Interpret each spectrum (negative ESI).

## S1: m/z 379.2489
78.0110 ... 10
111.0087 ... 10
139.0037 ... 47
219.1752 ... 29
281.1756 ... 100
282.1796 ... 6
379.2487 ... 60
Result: Ion formula C22H35O5-; adduct and structure open. Energy setting: 27.5.
Peak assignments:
- 379.2487 C22H35O5- (precursor)
- 281.1756 C16H25O4- (C6H10O lost)
- 219.1752 C15H23O-
- 111.0087 C5H3O3-

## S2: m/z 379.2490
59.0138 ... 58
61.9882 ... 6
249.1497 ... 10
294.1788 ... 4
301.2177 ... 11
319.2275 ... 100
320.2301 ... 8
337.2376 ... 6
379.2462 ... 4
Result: Ion formula C22H35O5-; adduct and structure open. Class: Prenol lipids. Energy setting: 27.5.
Peak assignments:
- 379.2462 C22H35O5- (precursor)
- 337.2376 C20H33O4- (C2H2O lost)
- 319.2275 C20H31O3- (C2H4O2 lost)
- 301.2177 C20H29O2- (C2H6O3 lost)
- 249.1497 C15H21O3-
- 59.0138 C2H3O2-

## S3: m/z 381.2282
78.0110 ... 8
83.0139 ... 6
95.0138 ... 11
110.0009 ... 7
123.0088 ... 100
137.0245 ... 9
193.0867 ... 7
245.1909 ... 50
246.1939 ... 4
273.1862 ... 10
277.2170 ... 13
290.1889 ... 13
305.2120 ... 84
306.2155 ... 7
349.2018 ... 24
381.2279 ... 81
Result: C21H33O6-; most likely C21H34O6 as [M-H]-. No structure assigned. Energy setting: 27.5.
Peak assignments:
- 381.2279 C21H33O6- (precursor)
- 349.2018 C20H29O5- (CH4O lost)
- 305.2120 C19H29O3- (C2H4O3 lost)
- 290.1889 C18H26O3-•
- 277.2170 C18H29O2-
- 273.1862 C18H25O2-
- 245.1909 C17H25O-
- 193.0867 C11H13O3-
- 137.0245 C7H5O3-
- 95.0138 C5H3O2-
- 83.0139 C4H3O2-

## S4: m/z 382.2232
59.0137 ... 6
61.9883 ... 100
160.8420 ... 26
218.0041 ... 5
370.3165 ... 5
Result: Ion formula C20H32NO6-; adduct and structure open. Energy setting: 27.5.
Peak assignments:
- 59.0137 C2H3O2-

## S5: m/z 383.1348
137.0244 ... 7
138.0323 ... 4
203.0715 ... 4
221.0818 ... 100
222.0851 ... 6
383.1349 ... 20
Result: C18H23O9-; most likely C18H24O9 as [M-H]-. No structure assigned. Energy setting: 27.5.
Peak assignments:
- 383.1349 C18H23O9- (precursor)
- 221.0818 C12H13O4-
- 203.0715 C12H11O3-
- 137.0244 C7H5O3-

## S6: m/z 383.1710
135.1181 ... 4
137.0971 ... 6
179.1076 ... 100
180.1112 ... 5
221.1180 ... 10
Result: C19H27O8-; most likely C19H28O8 as [M-H]-. No structure assigned. Energy setting: 27.5.
Peak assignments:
- 221.1180 C13H17O3-
- 179.1076 C11H15O2-
- 137.0971 C9H13O-
- 135.1181 C10H15-

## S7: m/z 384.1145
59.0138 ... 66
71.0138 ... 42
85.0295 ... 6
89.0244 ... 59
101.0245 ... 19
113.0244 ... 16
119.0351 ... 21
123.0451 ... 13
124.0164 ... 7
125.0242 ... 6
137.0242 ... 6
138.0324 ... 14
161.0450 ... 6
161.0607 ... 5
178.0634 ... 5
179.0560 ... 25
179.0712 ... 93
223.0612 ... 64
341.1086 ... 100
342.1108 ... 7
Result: Tentative composition C13H22NO12-. Energy setting: 27.5.
Peak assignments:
- 341.1086 C12H21O11- (HNCO lost)
- 223.0612 C11H11O5-
- 179.0712 C10H11O3-
- 179.0560 C6H11O6-
- 161.0607 C10H9O2-
- 161.0450 C6H9O5-
- 138.0324 C7H6O3-•
- 137.0242 C7H5O3-
- 125.0242 C6H5O3-
- 123.0451 C7H7O2-
- 119.0351 C4H7O4-
- 113.0244 C5H5O3-
- 101.0245 C4H5O3-
- 89.0244 C3H5O3-
- 85.0295 C4H5O2-
- 71.0138 C3H3O2-
- 59.0138 C2H3O2-

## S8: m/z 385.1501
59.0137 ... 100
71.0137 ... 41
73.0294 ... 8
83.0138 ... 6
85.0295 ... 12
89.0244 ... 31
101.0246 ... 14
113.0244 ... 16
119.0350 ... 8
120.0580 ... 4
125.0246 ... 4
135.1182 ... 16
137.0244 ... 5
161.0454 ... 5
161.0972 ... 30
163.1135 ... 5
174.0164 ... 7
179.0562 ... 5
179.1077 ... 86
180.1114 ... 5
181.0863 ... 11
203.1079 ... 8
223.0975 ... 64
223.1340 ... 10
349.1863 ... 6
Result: C18H25O9-; most likely C18H26O9 as [M-H]-. No structure assigned. Energy setting: 27.5.
Peak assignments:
- 223.1340 C13H19O3-
- 223.0975 C12H15O4-
- 203.1079 C13H15O2-
- 181.0863 C10H13O3-
- 179.1077 C11H15O2-
- 179.0562 C6H11O6-
- 163.1135 C11H15O-
- 161.0972 C11H13O-
- 161.0454 C6H9O5-
- 137.0244 C7H5O3-
- 135.1182 C10H15-
- 125.0246 C6H5O3-
- 119.0350 C4H7O4-
- 113.0244 C5H5O3-
- 101.0246 C4H5O3-
- 89.0244 C3H5O3-
- 85.0295 C4H5O2-
- 83.0138 C4H3O2-
- 73.0294 C3H5O2-
- 71.0137 C3H3O2-
- 59.0137 C2H3O2-

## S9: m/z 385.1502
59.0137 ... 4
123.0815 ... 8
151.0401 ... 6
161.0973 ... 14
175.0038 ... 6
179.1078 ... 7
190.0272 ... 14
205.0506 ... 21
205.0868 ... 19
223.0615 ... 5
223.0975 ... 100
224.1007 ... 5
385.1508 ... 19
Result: C18H25O9-; most likely C18H26O9 as [M-H]-. No structure assigned. Class: Organooxygen compounds. Energy setting: 27.5.
Peak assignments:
- 385.1508 C18H25O9- (precursor)
- 223.0975 C12H15O4-
- 223.0615 C11H11O5-
- 205.0868 C12H13O3-
- 205.0506 C11H9O4-
- 190.0272 C10H6O4-•
- 179.1078 C11H15O2-
- 161.0973 C11H13O-
- 151.0401 C8H7O3-
- 123.0815 C8H11O-
- 59.0137 C2H3O2-

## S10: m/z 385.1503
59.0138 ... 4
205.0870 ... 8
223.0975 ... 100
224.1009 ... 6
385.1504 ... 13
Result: C18H25O9-; most likely C18H26O9 as [M-H]-. No structure assigned. Class: Organooxygen compounds. Energy setting: 27.5.
Peak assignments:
- 385.1504 C18H25O9- (precursor)
- 223.0975 C12H15O4-
- 205.0870 C12H13O3-
- 59.0138 C2H3O2-

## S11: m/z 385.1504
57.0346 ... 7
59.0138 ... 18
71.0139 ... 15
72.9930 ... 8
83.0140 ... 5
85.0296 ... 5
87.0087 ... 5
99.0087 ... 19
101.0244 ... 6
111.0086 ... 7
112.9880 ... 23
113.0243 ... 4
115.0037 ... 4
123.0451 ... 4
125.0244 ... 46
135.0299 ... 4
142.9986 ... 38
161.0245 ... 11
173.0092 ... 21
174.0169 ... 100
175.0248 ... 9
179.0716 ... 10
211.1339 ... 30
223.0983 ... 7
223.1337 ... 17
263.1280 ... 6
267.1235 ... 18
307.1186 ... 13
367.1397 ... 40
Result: Ion formula C18H25O9-; adduct and structure open. Energy setting: 27.5.
Peak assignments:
- 367.1397 C18H23O8- (H2O lost)
- 307.1186 C16H19O6- (C2H6O3 lost)
- 267.1235 C14H19O5-
- 223.1337 C13H19O3-
- 223.0983 C12H15O4-
- 211.1339 C12H19O3-
- 179.0716 C10H11O3-
- 175.0248 C6H7O6-
- 174.0169 C6H6O6-•
- 173.0092 C6H5O6-
- 161.0245 C9H5O3-
- 142.9986 C5H3O5-
- 135.0299 C4H7O5-
- 125.0244 C6H5O3-
- 123.0451 C7H7O2-
- 115.0037 C4H3O4-
- 113.0243 C5H5O3-
- 112.9880 C4HO4-
- 111.0086 C5H3O3-
- 101.0244 C4H5O3-
- 99.0087 C4H3O3-
- 87.0087 C3H3O3-
- 85.0296 C4H5O2-
- 83.0140 C4H3O2-
- 72.9930 C2HO3-
- 71.0139 C3H3O2-
- 59.0138 C2H3O2-
- 57.0346 C3H5O-

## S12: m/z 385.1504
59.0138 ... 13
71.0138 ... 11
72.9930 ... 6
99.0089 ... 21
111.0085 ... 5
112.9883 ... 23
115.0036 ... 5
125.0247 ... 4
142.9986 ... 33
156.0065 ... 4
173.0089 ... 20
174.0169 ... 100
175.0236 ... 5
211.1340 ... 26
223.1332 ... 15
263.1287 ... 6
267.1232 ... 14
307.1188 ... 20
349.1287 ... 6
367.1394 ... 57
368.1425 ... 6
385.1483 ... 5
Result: C18H25O9-; most likely C18H26O9 as [M-H]-. No structure assigned. Energy setting: 27.5.
Peak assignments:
- 385.1483 C18H25O9- (precursor)
- 367.1394 C18H23O8- (H2O lost)
- 349.1287 C18H21O7- (2 H2O lost)
- 307.1188 C16H19O6- (C2H6O3 lost)
- 267.1232 C14H19O5-
- 263.1287 C15H19O4-
- 223.1332 C13H19O3-
- 211.1340 C12H19O3-
- 174.0169 C6H6O6-•
- 173.0089 C6H5O6-
- 142.9986 C5H3O5-
- 125.0247 C6H5O3-
- 115.0036 C4H3O4-
- 112.9883 C4HO4-
- 111.0085 C5H3O3-
- 99.0089 C4H3O3-
- 72.9930 C2HO3-
- 71.0138 C3H3O2-
- 59.0138 C2H3O2-

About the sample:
Species named by the depositors: Ardisia japonica
Mass spectrometer: Q Exactive
Study: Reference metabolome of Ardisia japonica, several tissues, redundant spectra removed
